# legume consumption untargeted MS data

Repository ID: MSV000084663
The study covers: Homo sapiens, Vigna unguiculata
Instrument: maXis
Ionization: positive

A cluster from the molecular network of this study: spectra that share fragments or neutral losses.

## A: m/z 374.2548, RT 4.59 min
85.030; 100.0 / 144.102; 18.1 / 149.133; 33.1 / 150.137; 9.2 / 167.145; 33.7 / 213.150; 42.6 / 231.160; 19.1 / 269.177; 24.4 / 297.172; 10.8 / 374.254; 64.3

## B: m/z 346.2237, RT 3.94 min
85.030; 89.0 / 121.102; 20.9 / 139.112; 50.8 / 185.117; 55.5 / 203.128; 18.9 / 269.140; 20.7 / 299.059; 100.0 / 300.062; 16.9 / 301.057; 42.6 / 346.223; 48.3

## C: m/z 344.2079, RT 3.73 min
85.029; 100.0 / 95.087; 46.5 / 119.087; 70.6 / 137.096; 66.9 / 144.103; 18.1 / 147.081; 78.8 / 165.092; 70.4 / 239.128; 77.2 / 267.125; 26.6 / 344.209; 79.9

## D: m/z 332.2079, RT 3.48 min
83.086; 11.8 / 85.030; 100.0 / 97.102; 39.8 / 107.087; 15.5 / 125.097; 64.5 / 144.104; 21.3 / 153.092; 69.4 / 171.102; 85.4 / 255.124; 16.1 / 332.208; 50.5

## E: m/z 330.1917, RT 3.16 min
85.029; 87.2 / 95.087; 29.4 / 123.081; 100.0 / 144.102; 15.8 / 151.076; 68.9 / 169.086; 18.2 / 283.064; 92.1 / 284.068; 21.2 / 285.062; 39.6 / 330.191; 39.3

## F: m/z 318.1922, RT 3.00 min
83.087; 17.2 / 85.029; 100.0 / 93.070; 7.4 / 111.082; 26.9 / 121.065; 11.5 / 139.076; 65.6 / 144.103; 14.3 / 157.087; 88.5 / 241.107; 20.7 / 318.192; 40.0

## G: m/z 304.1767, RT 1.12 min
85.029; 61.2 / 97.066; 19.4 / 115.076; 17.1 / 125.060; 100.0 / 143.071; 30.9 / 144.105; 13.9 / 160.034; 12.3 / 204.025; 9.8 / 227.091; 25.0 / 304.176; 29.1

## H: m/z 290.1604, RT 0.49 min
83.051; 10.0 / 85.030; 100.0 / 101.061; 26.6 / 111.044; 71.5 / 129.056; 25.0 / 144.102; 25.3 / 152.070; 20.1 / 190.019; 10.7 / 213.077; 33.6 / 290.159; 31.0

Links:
D = F +CH2 (14.016)
A = F +C4H8 (56.063)
F = G +CH2 (14.015)
C = F +C2H2 (26.016)
F = H +C2H4 (28.032)
D = E +H2 (2.016)
A = B +C2H4 (28.031)

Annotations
F: acylcarnitine; CAR 8:1;O2; C15H27NO6; [M+H]+. Only the carbons, unsaturation and extra oxygens of the chain are known.
D: [M+H]+ of CAR 9:1;O2, C16H29NO6 (rule-based lipid annotation).
A: Fragment formulas: 213.150 C12H21O3+, 167.145 C11H19O+, 149.133 C11H17+, 85.030 C4H5O2+. Fragments are those of a acylcarnitine. Mass fits CAR 12:1;O2, C19H35NO6, as [M+H]+. Only the carbons, unsaturation and extra oxygens of the chain are known.
G: Composition C14H26NO6+; not identified further. Likely class: Fatty Acyls.
C: Main product ions: 147.081 C10H11O+, 85.029 C4H5O2+. CAR 10:2;O2, C17H29NO6, [M+H]+; acylcarnitine by its class-specific fragments. The places of the oxygens and of any double bond are not determined.
H: Fragments are those of a acylcarnitine. Mass fits CAR 6:1;O2, C13H23NO6, as [M+H]+.
E: Fragments are those of a acylcarnitine. Mass fits CAR 9:2;O2, C16H27NO6, as [M+H]+. The places of the oxygens and of any double bond are not determined.
B: Level 3: CAR 10:1;O2 | C17H31NO6 | [M+H]+. The places of the oxygens and of any double bond are not determined.
